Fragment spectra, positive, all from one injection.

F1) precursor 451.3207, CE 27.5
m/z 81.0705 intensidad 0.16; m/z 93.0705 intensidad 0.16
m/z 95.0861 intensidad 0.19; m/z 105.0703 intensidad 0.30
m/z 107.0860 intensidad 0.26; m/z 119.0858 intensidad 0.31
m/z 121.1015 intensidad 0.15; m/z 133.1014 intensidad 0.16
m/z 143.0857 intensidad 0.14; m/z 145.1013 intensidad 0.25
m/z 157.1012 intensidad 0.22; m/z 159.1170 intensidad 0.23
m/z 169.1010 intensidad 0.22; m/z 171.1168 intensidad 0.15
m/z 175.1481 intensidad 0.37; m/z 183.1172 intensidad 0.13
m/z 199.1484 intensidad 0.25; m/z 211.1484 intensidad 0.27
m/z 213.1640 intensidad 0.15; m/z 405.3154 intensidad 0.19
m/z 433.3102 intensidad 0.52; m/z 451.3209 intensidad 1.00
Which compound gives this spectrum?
Ion formula C30H43O3+; adduct and structure open.
Peak formulas, by exact mass: 451.3209 C30H43O3+ precursor | 433.3102 C30H41O2+ (loss of H2O) | 405.3154 C29H41O+ (loss of CH2O2) | 213.1640 C16H21+ | 211.1484 C16H19+ | 199.1484 C15H19+ | 183.1172 C14H15+ | 175.1481 C13H19+ | 171.1168 C13H15+ | 169.1010 C13H13+ | 159.1170 C12H15+ | 157.1012 C12H13+ | 145.1013 C11H13+ | 143.0857 C11H11+ | 133.1014 C10H13+ | 121.1015 C9H13+ | 119.0858 C9H11+ | 107.0860 C8H11+ | 105.0703 C8H9+ | 95.0861 C7H11+ | 93.0705 C7H9+ | 81.0705 C6H9+

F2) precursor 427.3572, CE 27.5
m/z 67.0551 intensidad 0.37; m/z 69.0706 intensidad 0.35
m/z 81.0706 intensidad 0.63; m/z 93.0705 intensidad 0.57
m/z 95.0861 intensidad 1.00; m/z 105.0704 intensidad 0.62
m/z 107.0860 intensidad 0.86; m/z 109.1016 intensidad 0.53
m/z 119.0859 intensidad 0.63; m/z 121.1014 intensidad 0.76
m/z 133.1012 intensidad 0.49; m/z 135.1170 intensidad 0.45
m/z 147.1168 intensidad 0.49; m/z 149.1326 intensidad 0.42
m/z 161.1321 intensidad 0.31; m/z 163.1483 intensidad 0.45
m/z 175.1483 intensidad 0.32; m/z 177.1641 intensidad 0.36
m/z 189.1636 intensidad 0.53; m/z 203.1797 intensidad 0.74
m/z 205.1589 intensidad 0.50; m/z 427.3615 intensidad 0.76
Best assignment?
Level 3: related to the [M+H-H2O]+ ion of Dipterocarpol, CC(C)=CCCC(C)(O)C1CCC2(C)C1CCC1C3(C)CCC(=O)C(C)(C)C3CCC12C, with +O -CH2 (+1.9793 Da). Ion formula C29H47O2+.
Peak formulas, by exact mass: 427.3615 C29H47O2+ precursor | 205.1589 C14H21O+ | 203.1797 C15H23+ | 189.1636 C14H21+ | 177.1641 C13H21+ | 175.1483 C13H19+ | 163.1483 C12H19+ | 161.1321 C12H17+ | 149.1326 C11H17+ | 147.1168 C11H15+ | 135.1170 C10H15+ | 133.1012 C10H13+ | 121.1014 C9H13+ | 119.0859 C9H11+ | 109.1016 C8H13+ | 107.0860 C8H11+ | 105.0704 C8H9+ | 95.0861 C7H11+ | 93.0705 C7H9+ | 81.0706 C6H9+ | 69.0706 C5H9+ | 67.0551 C5H7+

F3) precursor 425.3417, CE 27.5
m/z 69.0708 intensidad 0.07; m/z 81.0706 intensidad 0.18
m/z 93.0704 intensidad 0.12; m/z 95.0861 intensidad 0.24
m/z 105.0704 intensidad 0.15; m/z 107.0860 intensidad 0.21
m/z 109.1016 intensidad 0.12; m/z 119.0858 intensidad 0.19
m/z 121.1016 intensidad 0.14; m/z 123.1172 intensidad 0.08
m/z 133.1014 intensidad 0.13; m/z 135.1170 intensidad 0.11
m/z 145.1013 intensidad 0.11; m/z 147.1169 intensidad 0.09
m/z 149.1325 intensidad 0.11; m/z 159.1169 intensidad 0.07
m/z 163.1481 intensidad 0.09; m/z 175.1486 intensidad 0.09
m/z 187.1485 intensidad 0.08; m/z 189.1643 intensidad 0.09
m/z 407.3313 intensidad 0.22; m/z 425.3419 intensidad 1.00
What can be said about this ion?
Ion formula C29H45O2+; adduct and structure open.
Peak formulas, by exact mass: 425.3419 C29H45O2+ precursor | 407.3313 C29H43O+ (loss of H2O) | 189.1643 C14H21+ | 187.1485 C14H19+ | 175.1486 C13H19+ | 163.1481 C12H19+ | 159.1169 C12H15+ | 149.1325 C11H17+ | 147.1169 C11H15+ | 145.1013 C11H13+ | 135.1170 C10H15+ | 133.1014 C10H13+ | 123.1172 C9H15+ | 121.1016 C9H13+ | 119.0858 C9H11+ | 109.1016 C8H13+ | 107.0860 C8H11+ | 105.0704 C8H9+ | 95.0861 C7H11+ | 93.0704 C7H9+ | 81.0706 C6H9+ | 69.0708 C5H9+

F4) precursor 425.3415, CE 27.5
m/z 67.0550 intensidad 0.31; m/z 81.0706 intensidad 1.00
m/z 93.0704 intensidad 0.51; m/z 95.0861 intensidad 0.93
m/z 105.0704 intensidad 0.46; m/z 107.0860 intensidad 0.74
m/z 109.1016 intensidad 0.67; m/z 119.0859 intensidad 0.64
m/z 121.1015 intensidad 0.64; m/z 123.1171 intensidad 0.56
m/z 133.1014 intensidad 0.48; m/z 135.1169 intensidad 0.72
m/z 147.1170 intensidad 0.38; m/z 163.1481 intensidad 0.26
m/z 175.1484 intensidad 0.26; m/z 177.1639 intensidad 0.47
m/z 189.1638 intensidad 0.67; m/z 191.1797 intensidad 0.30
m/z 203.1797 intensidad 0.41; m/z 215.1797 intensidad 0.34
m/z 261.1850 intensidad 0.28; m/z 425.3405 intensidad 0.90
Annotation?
Ion formula C29H45O2+; adduct and structure open.
Chance of each structure: 0.10 CC(=O)C1CCC2(C=O)CCC3(C)C(CCC4C5(C)CCC(O)C(C)(C)C5CCC43C)C12 as [M+H-H2O]+ | 0.07 C=C(C)C1CCC2(C=O)CCC3(C)C(CCC4C5(C)CCC(=O)C(C)C5CCC43C)C12 as [M+H]+ | 0.83 not listed
Peak formulas, by exact mass: 425.3405 C29H45O2+ precursor | 261.1850 C17H25O2+ | 215.1797 C16H23+ | 203.1797 C15H23+ | 191.1797 C14H23+ | 189.1638 C14H21+ | 177.1639 C13H21+ | 175.1484 C13H19+ | 163.1481 C12H19+ | 147.1170 C11H15+ | 135.1169 C10H15+ | 133.1014 C10H13+ | 123.1171 C9H15+ | 121.1015 C9H13+ | 119.0859 C9H11+ | 109.1016 C8H13+ | 107.0860 C8H11+ | 105.0704 C8H9+ | 95.0861 C7H11+ | 93.0704 C7H9+ | 81.0706 C6H9+ | 67.0550 C5H7+

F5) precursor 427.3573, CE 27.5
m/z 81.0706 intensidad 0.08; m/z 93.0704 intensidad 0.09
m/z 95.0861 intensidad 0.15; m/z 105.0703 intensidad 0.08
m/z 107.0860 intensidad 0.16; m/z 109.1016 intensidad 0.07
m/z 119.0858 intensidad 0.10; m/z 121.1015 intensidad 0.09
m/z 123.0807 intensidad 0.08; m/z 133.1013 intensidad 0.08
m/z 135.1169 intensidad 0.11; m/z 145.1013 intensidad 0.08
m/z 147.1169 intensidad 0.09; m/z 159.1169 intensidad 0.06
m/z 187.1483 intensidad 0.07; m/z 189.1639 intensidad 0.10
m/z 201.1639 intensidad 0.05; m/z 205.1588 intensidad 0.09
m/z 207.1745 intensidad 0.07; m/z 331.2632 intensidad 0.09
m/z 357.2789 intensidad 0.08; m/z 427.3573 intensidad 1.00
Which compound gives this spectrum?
Level 3: related to the [M+H]+ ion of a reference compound, CC(=CCCC(C)C1CCC2(C)C3=CCC4C(C)(C)C(=O)CCC4(C)C3CCC12C)C(=O)O, with -CO (-27.9949 Da). Ion C29H47O2+, neutral C29H46O2. The formula is firmer than the structure.
Peak formulas, by exact mass: 427.3573 C29H47O2+ precursor | 207.1745 C14H23O+ | 205.1588 C14H21O+ | 201.1639 C15H21+ | 189.1639 C14H21+ | 187.1483 C14H19+ | 159.1169 C12H15+ | 147.1169 C11H15+ | 145.1013 C11H13+ | 135.1169 C10H15+ | 133.1013 C10H13+ | 123.0807 C8H11O+ | 121.1015 C9H13+ | 119.0858 C9H11+ | 109.1016 C8H13+ | 107.0860 C8H11+ | 105.0703 C8H9+ | 95.0861 C7H11+ | 93.0704 C7H9+ | 81.0706 C6H9+

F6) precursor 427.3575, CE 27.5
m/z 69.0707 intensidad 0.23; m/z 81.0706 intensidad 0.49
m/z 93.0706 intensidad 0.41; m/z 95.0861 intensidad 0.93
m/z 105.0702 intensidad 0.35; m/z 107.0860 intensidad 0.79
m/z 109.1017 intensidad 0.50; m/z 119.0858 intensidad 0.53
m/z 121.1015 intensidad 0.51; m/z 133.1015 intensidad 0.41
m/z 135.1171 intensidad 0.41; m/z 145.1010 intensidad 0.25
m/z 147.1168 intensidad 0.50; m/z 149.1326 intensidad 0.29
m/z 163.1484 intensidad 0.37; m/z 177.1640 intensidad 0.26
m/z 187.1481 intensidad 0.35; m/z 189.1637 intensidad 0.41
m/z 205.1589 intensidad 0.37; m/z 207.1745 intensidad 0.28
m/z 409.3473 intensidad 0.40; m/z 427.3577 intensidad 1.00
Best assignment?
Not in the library, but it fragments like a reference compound (CC(=CCCC(C)C1CCC2(C)C3=CCC4C(C)(C)C(=O)CCC4(C)C3CCC12C)C(=O)O) offset by -27.9949 = -CO. Likely C29H46O2, observed as [M+H]+.
Peak formulas, by exact mass: 427.3577 C29H47O2+ precursor | 409.3473 C29H45O+ (loss of H2O) | 207.1745 C14H23O+ | 205.1589 C14H21O+ | 189.1637 C14H21+ | 187.1481 C14H19+ | 177.1640 C13H21+ | 163.1484 C12H19+ | 149.1326 C11H17+ | 147.1168 C11H15+ | 145.1010 C11H13+ | 135.1171 C10H15+ | 133.1015 C10H13+ | 121.1015 C9H13+ | 119.0858 C9H11+ | 109.1017 C8H13+ | 107.0860 C8H11+ | 105.0702 C8H9+ | 95.0861 C7H11+ | 93.0706 C7H9+ | 81.0706 C6H9+ | 69.0707 C5H9+

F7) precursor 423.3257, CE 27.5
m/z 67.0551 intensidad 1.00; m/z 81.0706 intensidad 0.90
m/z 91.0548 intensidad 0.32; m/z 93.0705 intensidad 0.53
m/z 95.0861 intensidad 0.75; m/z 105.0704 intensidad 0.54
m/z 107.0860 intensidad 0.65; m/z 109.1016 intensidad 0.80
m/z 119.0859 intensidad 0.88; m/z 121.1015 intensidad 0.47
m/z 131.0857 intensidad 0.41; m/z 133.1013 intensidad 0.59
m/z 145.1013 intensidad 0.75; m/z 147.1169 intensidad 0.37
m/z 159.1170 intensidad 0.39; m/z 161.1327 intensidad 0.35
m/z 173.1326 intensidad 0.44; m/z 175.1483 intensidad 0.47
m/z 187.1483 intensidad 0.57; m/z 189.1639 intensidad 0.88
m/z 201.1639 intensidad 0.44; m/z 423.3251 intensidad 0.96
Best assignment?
Ion formula C29H43O2+; adduct and structure open. Likely class: Prenol lipids.
Peak formulas, by exact mass: 423.3251 C29H43O2+ precursor | 201.1639 C15H21+ | 189.1639 C14H21+ | 187.1483 C14H19+ | 175.1483 C13H19+ | 173.1326 C13H17+ | 161.1327 C12H17+ | 159.1170 C12H15+ | 147.1169 C11H15+ | 145.1013 C11H13+ | 133.1013 C10H13+ | 131.0857 C10H11+ | 121.1015 C9H13+ | 119.0859 C9H11+ | 109.1016 C8H13+ | 107.0860 C8H11+ | 105.0704 C8H9+ | 95.0861 C7H11+ | 93.0705 C7H9+ | 91.0548 C7H7+ | 81.0706 C6H9+ | 67.0551 C5H7+

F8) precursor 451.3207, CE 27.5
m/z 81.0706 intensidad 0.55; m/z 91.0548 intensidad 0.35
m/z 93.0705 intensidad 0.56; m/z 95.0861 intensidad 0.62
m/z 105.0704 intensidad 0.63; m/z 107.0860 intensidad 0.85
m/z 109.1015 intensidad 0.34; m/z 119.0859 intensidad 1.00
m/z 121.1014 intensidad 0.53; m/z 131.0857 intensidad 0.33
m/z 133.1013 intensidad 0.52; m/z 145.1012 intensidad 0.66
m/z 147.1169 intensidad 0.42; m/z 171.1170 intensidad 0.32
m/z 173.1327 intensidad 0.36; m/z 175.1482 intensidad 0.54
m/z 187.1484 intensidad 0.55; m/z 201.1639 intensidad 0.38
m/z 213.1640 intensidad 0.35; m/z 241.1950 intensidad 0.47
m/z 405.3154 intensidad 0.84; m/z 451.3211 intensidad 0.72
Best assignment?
Ion formula C30H43O3+; adduct and structure open.
Peak formulas, by exact mass: 451.3211 C30H43O3+ precursor | 405.3154 C29H41O+ (loss of CH2O2) | 241.1950 C18H25+ | 213.1640 C16H21+ | 201.1639 C15H21+ | 187.1484 C14H19+ | 175.1482 C13H19+ | 173.1327 C13H17+ | 171.1170 C13H15+ | 147.1169 C11H15+ | 145.1012 C11H13+ | 133.1013 C10H13+ | 131.0857 C10H11+ | 121.1014 C9H13+ | 119.0859 C9H11+ | 109.1015 C8H13+ | 107.0860 C8H11+ | 105.0704 C8H9+ | 95.0861 C7H11+ | 93.0705 C7H9+ | 91.0548 C7H7+ | 81.0706 C6H9+

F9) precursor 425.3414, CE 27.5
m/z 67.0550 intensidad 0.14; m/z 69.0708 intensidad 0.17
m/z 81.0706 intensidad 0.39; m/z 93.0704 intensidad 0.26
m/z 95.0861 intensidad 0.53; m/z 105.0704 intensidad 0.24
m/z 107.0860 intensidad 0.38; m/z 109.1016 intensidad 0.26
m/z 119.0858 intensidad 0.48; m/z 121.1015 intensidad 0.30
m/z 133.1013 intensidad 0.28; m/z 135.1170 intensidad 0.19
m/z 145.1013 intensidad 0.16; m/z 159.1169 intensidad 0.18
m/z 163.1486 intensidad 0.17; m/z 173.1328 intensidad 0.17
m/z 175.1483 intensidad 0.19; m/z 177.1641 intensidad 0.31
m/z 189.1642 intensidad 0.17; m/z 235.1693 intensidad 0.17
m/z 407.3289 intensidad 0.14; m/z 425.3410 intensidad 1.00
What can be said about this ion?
Ion formula C29H45O2+; adduct and structure open. Likely class: Prenol lipids.
Peak formulas, by exact mass: 425.3410 C29H45O2+ precursor | 235.1693 C15H23O2+ | 189.1642 C14H21+ | 177.1641 C13H21+ | 175.1483 C13H19+ | 173.1328 C13H17+ | 163.1486 C12H19+ | 159.1169 C12H15+ | 145.1013 C11H13+ | 135.1170 C10H15+ | 133.1013 C10H13+ | 121.1015 C9H13+ | 119.0858 C9H11+ | 109.1016 C8H13+ | 107.0860 C8H11+ | 105.0704 C8H9+ | 95.0861 C7H11+ | 93.0704 C7H9+ | 81.0706 C6H9+ | 69.0708 C5H9+ | 67.0550 C5H7+

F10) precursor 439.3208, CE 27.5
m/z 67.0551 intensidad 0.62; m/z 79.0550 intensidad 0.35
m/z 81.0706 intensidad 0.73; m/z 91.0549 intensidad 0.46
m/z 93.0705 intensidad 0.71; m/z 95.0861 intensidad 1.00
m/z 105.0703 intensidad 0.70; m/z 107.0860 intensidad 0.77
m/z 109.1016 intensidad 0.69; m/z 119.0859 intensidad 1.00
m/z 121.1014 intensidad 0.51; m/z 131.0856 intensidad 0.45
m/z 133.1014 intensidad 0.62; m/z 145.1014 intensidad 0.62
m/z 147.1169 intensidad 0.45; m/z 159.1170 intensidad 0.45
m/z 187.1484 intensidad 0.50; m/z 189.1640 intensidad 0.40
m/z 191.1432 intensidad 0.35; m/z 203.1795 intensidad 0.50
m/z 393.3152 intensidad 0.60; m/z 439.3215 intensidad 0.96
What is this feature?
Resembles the [M+H]+ spectrum of 3-Hydroxy-11-ursen-28,13-olide (CC1CCC23CCC4(C)C5(C)CCC6C(C)(C)C(O)CCC6(C)C5C=CC4(OC2=O)C3C1C, m/z 455.3520); the precursor differs by -CH4. Ion C29H43O3+, neutral C29H42O3. The scaffold is a hypothesis.
Peak formulas, by exact mass: 439.3215 C29H43O3+ precursor | 393.3152 C28H41O+ (loss of CH2O2) | 203.1795 C15H23+ | 191.1432 C13H19O+ | 189.1640 C14H21+ | 187.1484 C14H19+ | 159.1170 C12H15+ | 147.1169 C11H15+ | 145.1014 C11H13+ | 133.1014 C10H13+ | 131.0856 C10H11+ | 121.1014 C9H13+ | 119.0859 C9H11+ | 109.1016 C8H13+ | 107.0860 C8H11+ | 105.0703 C8H9+ | 95.0861 C7H11+ | 93.0705 C7H9+ | 91.0549 C7H7+ | 81.0706 C6H9+ | 79.0550 C6H7+ | 67.0551 C5H7+

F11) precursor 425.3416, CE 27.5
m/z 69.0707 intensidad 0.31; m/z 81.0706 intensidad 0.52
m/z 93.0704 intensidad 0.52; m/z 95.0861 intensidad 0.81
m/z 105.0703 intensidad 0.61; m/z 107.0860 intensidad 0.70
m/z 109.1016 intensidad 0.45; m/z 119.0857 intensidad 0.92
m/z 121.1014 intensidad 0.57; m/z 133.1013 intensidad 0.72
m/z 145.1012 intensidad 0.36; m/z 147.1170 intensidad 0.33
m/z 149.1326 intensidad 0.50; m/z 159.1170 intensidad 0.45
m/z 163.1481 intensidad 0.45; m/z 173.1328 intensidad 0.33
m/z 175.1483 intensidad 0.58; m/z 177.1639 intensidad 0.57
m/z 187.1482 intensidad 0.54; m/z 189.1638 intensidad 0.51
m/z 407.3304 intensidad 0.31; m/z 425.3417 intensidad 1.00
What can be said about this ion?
Ion formula C29H45O2+; adduct and structure open. Likely class: Prenol lipids.
Peak formulas, by exact mass: 425.3417 C29H45O2+ precursor | 407.3304 C29H43O+ (loss of H2O) | 189.1638 C14H21+ | 187.1482 C14H19+ | 177.1639 C13H21+ | 175.1483 C13H19+ | 173.1328 C13H17+ | 163.1481 C12H19+ | 159.1170 C12H15+ | 149.1326 C11H17+ | 147.1170 C11H15+ | 145.1012 C11H13+ | 133.1013 C10H13+ | 121.1014 C9H13+ | 119.0857 C9H11+ | 109.1016 C8H13+ | 107.0860 C8H11+ | 105.0703 C8H9+ | 95.0861 C7H11+ | 93.0704 C7H9+ | 81.0706 C6H9+ | 69.0707 C5H9+

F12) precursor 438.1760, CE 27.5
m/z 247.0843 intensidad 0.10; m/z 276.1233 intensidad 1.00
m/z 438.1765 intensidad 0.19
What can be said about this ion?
C21H28NO9+; most likely C21H27NO9 as [M+H]+. No structure assigned.
Peak formulas, by exact mass: 438.1765 C21H28NO9+ precursor | 276.1233 C15H18NO4+

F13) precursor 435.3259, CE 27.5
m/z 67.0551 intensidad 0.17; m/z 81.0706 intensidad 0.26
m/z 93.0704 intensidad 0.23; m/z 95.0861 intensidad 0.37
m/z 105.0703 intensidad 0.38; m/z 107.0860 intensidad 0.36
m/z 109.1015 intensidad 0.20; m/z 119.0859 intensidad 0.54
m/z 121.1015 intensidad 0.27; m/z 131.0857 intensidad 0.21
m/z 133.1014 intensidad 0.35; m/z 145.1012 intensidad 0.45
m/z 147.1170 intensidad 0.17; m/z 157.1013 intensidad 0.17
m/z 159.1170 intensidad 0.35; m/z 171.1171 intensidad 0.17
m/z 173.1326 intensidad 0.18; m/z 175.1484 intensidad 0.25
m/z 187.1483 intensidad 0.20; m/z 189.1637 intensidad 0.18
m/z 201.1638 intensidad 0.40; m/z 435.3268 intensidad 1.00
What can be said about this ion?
Ion formula C30H43O2+; adduct and structure open. Likely class: Prenol lipids.
Peak formulas, by exact mass: 435.3268 C30H43O2+ precursor | 201.1638 C15H21+ | 189.1637 C14H21+ | 187.1483 C14H19+ | 175.1484 C13H19+ | 173.1326 C13H17+ | 171.1171 C13H15+ | 159.1170 C12H15+ | 157.1013 C12H13+ | 147.1170 C11H15+ | 145.1012 C11H13+ | 133.1014 C10H13+ | 131.0857 C10H11+ | 121.1015 C9H13+ | 119.0859 C9H11+ | 109.1015 C8H13+ | 107.0860 C8H11+ | 105.0703 C8H9+ | 95.0861 C7H11+ | 93.0704 C7H9+ | 81.0706 C6H9+ | 67.0551 C5H7+

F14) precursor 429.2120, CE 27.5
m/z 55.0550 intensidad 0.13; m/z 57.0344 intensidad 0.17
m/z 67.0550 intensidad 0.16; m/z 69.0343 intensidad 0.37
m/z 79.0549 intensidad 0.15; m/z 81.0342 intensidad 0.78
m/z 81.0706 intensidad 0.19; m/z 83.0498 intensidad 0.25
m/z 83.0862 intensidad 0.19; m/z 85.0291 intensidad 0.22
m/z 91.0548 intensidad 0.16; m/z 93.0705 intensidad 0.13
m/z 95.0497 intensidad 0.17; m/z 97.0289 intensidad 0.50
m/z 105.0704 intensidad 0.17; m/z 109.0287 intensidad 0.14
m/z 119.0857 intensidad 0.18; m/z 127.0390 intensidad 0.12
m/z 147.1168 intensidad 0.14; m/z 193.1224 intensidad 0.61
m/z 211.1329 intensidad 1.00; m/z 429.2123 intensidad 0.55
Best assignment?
Ion formula C21H33O9+; adduct and structure open.
Peak formulas, by exact mass: 429.2123 C21H33O9+ precursor | 211.1329 C12H19O3+ | 193.1224 C12H17O2+ | 147.1168 C11H15+ | 127.0390 C6H7O3+ | 119.0857 C9H11+ | 109.0287 C6H5O2+ | 105.0704 C8H9+ | 97.0289 C5H5O2+ | 95.0497 C6H7O+ | 93.0705 C7H9+ | 91.0548 C7H7+ | 85.0291 C4H5O2+ | 83.0862 C6H11+ | 83.0498 C5H7O+ | 81.0706 C6H9+ | 81.0342 C5H5O+ | 79.0549 C6H7+ | 69.0343 C4H5O+ | 67.0550 C5H7+ | 57.0344 C3H5O+ | 55.0550 C4H7+

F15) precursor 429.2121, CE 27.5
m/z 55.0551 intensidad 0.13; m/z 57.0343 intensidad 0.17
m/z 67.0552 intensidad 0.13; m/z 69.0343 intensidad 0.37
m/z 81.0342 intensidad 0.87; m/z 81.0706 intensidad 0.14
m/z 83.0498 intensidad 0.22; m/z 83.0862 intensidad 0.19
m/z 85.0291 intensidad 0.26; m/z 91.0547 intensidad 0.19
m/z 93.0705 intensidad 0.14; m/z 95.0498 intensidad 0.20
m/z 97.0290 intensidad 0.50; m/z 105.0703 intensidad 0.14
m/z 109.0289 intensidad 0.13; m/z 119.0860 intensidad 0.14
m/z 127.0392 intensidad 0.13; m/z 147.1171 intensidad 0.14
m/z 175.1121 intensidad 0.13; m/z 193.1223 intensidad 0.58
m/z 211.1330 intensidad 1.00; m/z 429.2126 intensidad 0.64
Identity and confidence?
Ion formula C21H33O9+; adduct and structure open.
Peak formulas, by exact mass: 429.2126 C21H33O9+ precursor | 211.1330 C12H19O3+ | 193.1223 C12H17O2+ | 175.1121 C12H15O+ | 147.1171 C11H15+ | 127.0392 C6H7O3+ | 119.0860 C9H11+ | 109.0289 C6H5O2+ | 105.0703 C8H9+ | 97.0290 C5H5O2+ | 95.0498 C6H7O+ | 93.0705 C7H9+ | 91.0547 C7H7+ | 85.0291 C4H5O2+ | 83.0862 C6H11+ | 83.0498 C5H7O+ | 81.0706 C6H9+ | 81.0342 C5H5O+ | 69.0343 C4H5O+ | 67.0552 C5H7+ | 57.0343 C3H5O+ | 55.0551 C4H7+

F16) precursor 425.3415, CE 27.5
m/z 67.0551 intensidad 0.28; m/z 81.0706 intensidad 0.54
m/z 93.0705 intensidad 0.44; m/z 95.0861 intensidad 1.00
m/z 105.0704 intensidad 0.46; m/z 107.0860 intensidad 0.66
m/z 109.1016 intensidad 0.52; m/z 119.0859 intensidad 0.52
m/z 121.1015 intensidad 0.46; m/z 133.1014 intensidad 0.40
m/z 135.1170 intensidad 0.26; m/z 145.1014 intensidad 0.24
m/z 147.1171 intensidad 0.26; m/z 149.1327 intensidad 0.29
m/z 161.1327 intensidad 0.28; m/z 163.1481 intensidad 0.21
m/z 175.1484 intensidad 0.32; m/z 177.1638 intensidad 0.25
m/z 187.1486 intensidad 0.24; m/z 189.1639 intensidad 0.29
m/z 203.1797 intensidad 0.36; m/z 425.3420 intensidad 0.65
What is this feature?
Ion formula C29H45O2+; adduct and structure open. Likely class: Prenol lipids.
Peak formulas, by exact mass: 425.3420 C29H45O2+ precursor | 203.1797 C15H23+ | 189.1639 C14H21+ | 187.1486 C14H19+ | 177.1638 C13H21+ | 175.1484 C13H19+ | 163.1481 C12H19+ | 161.1327 C12H17+ | 149.1327 C11H17+ | 147.1171 C11H15+ | 145.1014 C11H13+ | 135.1170 C10H15+ | 133.1014 C10H13+ | 121.1015 C9H13+ | 119.0859 C9H11+ | 109.1016 C8H13+ | 107.0860 C8H11+ | 105.0704 C8H9+ | 95.0861 C7H11+ | 93.0705 C7H9+ | 81.0706 C6H9+ | 67.0551 C5H7+

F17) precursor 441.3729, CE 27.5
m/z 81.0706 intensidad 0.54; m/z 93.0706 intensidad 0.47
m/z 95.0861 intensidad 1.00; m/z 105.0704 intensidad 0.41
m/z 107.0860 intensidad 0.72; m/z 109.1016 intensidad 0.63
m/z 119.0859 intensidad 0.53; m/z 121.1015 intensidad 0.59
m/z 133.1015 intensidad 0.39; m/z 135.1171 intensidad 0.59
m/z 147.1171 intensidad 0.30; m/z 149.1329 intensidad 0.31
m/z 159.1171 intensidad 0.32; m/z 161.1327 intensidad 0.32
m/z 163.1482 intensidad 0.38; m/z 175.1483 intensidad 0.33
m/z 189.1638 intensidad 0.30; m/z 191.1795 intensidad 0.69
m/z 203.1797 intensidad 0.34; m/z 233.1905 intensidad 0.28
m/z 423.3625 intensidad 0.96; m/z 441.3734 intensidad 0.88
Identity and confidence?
Ion formula C30H49O2+; adduct and structure open. Likely class: Prenol lipids.
Peak formulas, by exact mass: 441.3734 C30H49O2+ precursor | 423.3625 C30H47O+ (loss of H2O) | 233.1905 C16H25O+ | 203.1797 C15H23+ | 191.1795 C14H23+ | 189.1638 C14H21+ | 175.1483 C13H19+ | 163.1482 C12H19+ | 161.1327 C12H17+ | 159.1171 C12H15+ | 149.1329 C11H17+ | 147.1171 C11H15+ | 135.1171 C10H15+ | 133.1015 C10H13+ | 121.1015 C9H13+ | 119.0859 C9H11+ | 109.1016 C8H13+ | 107.0860 C8H11+ | 105.0704 C8H9+ | 95.0861 C7H11+ | 93.0706 C7H9+ | 81.0706 C6H9+

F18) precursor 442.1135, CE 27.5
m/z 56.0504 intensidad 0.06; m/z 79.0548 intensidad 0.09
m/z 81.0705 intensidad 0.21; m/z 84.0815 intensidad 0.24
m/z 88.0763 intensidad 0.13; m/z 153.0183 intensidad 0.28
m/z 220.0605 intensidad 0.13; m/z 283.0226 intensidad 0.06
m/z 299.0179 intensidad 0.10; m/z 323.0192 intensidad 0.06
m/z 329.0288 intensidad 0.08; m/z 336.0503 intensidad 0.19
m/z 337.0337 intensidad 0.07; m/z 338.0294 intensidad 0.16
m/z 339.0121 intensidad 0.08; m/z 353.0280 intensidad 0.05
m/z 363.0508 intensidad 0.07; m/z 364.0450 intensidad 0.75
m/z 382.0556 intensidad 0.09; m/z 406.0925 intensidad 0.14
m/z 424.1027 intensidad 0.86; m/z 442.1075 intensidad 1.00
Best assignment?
Unassigned.

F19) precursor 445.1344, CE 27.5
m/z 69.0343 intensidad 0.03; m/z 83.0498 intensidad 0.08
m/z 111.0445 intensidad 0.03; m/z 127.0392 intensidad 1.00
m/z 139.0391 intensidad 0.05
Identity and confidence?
C19H25O12+; most likely C19H24O12 as [M+H]+. No structure assigned.
Chance of each structure for C19H24O12 [M+H]+: 0.11 Cc1occc(=O)c1OC1OC(COC(=O)C2=CC(O)C(O)C(O)C2)C(O)C(O)C1O (in silico) | 0.89 not listed
Peak formulas, by exact mass: 139.0391 C7H7O3+ | 127.0392 C6H7O3+ | 83.0498 C5H7O+

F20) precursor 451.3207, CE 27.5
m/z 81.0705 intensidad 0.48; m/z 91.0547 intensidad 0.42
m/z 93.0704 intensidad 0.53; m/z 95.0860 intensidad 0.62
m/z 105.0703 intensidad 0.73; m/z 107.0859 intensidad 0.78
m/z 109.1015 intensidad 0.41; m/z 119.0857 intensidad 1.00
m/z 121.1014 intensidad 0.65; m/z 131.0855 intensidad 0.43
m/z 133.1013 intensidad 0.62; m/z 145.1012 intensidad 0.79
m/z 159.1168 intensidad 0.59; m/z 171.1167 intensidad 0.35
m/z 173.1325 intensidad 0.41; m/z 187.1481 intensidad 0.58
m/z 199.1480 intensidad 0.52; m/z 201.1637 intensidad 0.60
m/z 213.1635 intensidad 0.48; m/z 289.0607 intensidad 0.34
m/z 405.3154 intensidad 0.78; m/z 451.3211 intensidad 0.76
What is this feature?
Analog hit: a known compound | CC1(C(=O)O)CCC2(C)CCC3(C)C(=C2C1)CC(=O)C1C2(C)CCC(=O)C(C)(C)C2CCC13C | [M+H]+ | delta -18.0106 | -H2O. Ion formula C30H43O3+. Most simply water lost: an anhydro form, or an in-source dehydration ion of the same compound, position undetermined. The scaffold is a hypothesis.
Peak formulas, by exact mass: 451.3211 C30H43O3+ precursor | 405.3154 C29H41O+ (loss of CH2O2) | 199.1480 C15H19+ | 187.1481 C14H19+ | 173.1325 C13H17+ | 171.1167 C13H15+ | 159.1168 C12H15+ | 145.1012 C11H13+ | 133.1013 C10H13+ | 131.0855 C10H11+ | 121.1014 C9H13+ | 119.0857 C9H11+ | 109.1015 C8H13+ | 107.0859 C8H11+ | 105.0703 C8H9+ | 95.0860 C7H11+ | 93.0704 C7H9+ | 91.0547 C7H7+ | 81.0705 C6H9+

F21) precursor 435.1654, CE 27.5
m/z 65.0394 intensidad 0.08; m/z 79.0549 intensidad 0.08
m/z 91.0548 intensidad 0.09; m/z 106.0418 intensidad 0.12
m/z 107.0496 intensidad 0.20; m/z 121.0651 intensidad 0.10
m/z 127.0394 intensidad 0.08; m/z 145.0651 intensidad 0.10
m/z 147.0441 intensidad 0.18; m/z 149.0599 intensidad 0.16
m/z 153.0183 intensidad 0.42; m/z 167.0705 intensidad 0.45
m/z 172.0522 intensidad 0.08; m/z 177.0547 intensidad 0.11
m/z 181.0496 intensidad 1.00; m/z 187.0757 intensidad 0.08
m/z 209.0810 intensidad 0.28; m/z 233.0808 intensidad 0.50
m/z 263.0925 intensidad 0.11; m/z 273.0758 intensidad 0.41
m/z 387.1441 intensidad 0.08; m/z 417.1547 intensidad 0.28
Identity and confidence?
C22H27O9+; most likely C22H26O9 as [M+H]+. No structure assigned. Likely class: Furanoid lignans.
Chance of each structure for C22H26O9 [M+H]+: 0.49 Ciwujiatone, COc1cc(C(=O)C2COC(c3cc(OC)c(O)c(OC)c3)C2CO)cc(OC)c1O | 0.51 not listed
Peak formulas, by exact mass: 417.1547 C22H25O8+ (loss of H2O) | 387.1441 C21H23O7+ (loss of CH4O2) | 273.0758 C15H13O5+ | 263.0925 C14H15O5+ | 233.0808 C13H13O4+ | 209.0810 C11H13O4+ | 187.0757 C12H11O2+ | 181.0496 C9H9O4+ | 177.0547 C10H9O3+ | 167.0705 C9H11O3+ | 153.0183 C7H5O4+ | 149.0599 C9H9O2+ | 147.0441 C9H7O2+ | 145.0651 C10H9O+ | 127.0394 C6H7O3+ | 121.0651 C8H9O+ | 107.0496 C7H7O+ | 106.0418 C7H6O+• | 91.0548 C7H7+ | 79.0549 C6H7+ | 65.0394 C5H5+

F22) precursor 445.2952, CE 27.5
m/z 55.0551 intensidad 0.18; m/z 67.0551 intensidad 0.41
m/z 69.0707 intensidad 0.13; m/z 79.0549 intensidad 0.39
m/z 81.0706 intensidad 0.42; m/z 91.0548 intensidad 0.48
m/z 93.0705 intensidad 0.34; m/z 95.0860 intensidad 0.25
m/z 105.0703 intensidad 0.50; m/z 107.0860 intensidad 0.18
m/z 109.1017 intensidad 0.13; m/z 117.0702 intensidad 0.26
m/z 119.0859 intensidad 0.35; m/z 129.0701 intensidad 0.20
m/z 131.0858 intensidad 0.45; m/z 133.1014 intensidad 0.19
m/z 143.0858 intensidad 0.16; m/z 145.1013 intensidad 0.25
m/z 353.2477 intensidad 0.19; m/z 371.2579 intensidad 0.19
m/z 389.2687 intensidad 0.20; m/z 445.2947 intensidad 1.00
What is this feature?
Ion formula C27H41O5+; adduct and structure open.
Peak formulas, by exact mass: 445.2947 C27H41O5+ precursor | 389.2687 C24H37O4+ (loss of C3H4O) | 371.2579 C24H35O3+ (loss of C3H6O2) | 353.2477 C24H33O2+ (loss of C3H8O3) | 145.1013 C11H13+ | 143.0858 C11H11+ | 133.1014 C10H13+ | 131.0858 C10H11+ | 129.0701 C10H9+ | 119.0859 C9H11+ | 117.0702 C9H9+ | 109.1017 C8H13+ | 107.0860 C8H11+ | 105.0703 C8H9+ | 95.0860 C7H11+ | 93.0705 C7H9+ | 91.0548 C7H7+ | 81.0706 C6H9+ | 79.0549 C6H7+ | 69.0707 C5H9+ | 67.0551 C5H7+ | 55.0551 C4H7+

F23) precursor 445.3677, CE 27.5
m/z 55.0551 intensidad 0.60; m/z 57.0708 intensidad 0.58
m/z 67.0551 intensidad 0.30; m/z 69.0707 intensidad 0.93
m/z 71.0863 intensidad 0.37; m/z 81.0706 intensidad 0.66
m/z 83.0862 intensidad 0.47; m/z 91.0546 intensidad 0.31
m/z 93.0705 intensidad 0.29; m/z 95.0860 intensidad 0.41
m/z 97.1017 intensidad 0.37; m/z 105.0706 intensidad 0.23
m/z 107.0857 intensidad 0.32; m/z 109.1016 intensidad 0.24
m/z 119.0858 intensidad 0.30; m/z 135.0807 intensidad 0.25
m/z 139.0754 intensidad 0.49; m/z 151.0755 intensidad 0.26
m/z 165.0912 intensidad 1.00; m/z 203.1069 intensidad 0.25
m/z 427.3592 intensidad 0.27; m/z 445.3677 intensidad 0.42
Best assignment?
Ion formula C29H49O3+; adduct and structure open. Likely class: Prenol lipids.
Peak formulas, by exact mass: 445.3677 C29H49O3+ precursor | 203.1069 C13H15O2+ | 165.0912 C10H13O2+ | 151.0755 C9H11O2+ | 139.0754 C8H11O2+ | 135.0807 C9H11O+ | 119.0858 C9H11+ | 109.1016 C8H13+ | 107.0857 C8H11+ | 105.0706 C8H9+ | 97.1017 C7H13+ | 95.0860 C7H11+ | 93.0705 C7H9+ | 91.0546 C7H7+ | 83.0862 C6H11+ | 81.0706 C6H9+ | 71.0863 C5H11+ | 69.0707 C5H9+ | 67.0551 C5H7+ | 57.0708 C4H9+ | 55.0551 C4H7+

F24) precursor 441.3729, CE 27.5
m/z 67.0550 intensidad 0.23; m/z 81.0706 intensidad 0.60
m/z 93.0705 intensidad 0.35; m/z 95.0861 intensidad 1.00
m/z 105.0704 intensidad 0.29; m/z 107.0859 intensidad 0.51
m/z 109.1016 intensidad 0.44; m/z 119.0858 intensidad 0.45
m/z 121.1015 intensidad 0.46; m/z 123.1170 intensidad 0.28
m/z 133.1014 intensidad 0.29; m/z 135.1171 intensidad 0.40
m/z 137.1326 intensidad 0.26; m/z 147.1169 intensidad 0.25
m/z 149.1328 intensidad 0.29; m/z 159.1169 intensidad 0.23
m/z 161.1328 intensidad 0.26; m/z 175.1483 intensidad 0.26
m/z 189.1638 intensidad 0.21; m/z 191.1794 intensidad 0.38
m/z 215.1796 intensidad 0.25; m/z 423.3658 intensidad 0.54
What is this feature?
C30H49O2+; most likely C30H48O2 as [M+H]+. No structure assigned. Likely class: Prenol lipids.
Chance of each structure for C30H48O2 [M+H]+: 0.08 Soyaspongenol C, CC1(C)C=CC2(C)CCC3(C)C(=CCC4C5(C)CCC(O)C(C)(CO)C5CCC43C)C2C1 | 0.08 betulone, C=C(C)C1CCC2(CO)CCC3(C)C(CCC4C5(C)CCC(=O)C(C)(C)C5CCC43C)C12 | 0.06 allobetulone, CC1(C)CCC23CCC4(C)C(CCC5C6(C)CCC(=O)C(C)(C)C6CCC54C)C2C1OC3 | 0.78 not listed
Peak formulas, by exact mass: 215.1796 C16H23+ | 191.1794 C14H23+ | 189.1638 C14H21+ | 175.1483 C13H19+ | 161.1328 C12H17+ | 159.1169 C12H15+ | 149.1328 C11H17+ | 147.1169 C11H15+ | 137.1326 C10H17+ | 135.1171 C10H15+ | 133.1014 C10H13+ | 123.1170 C9H15+ | 121.1015 C9H13+ | 119.0858 C9H11+ | 109.1016 C8H13+ | 107.0859 C8H11+ | 105.0704 C8H9+ | 95.0861 C7H11+ | 93.0705 C7H9+ | 81.0706 C6H9+ | 67.0550 C5H7+

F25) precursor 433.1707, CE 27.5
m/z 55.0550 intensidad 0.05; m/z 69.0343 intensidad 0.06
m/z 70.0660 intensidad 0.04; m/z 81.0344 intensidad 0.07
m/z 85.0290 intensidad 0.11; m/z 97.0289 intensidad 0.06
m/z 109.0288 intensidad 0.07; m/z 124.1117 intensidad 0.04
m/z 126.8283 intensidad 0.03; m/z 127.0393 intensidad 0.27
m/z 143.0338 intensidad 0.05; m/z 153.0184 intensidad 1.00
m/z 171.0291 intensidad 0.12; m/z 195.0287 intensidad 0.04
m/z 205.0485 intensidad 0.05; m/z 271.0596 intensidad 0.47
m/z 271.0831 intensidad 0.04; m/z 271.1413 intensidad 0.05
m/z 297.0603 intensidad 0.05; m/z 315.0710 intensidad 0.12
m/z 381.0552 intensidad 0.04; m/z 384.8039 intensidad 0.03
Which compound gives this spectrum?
C19H29O11+; most likely C19H28O11 as [M+H]+. No structure assigned. Likely class: Fatty Acyls.
Peak formulas, by exact mass: 315.0710 C13H15O9+ | 171.0291 C7H7O5+ | 153.0184 C7H5O4+ | 143.0338 C6H7O4+ | 127.0393 C6H7O3+ | 109.0288 C6H5O2+ | 97.0289 C5H5O2+ | 85.0290 C4H5O2+ | 81.0344 C5H5O+ | 69.0343 C4H5O+ | 55.0550 C4H7+

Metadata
Species named by the depositors: Punica granatum
Acquired on: Q Exactive
Data set: Reference metabolome of Punica granatum, several tissues, redundant spectra removed
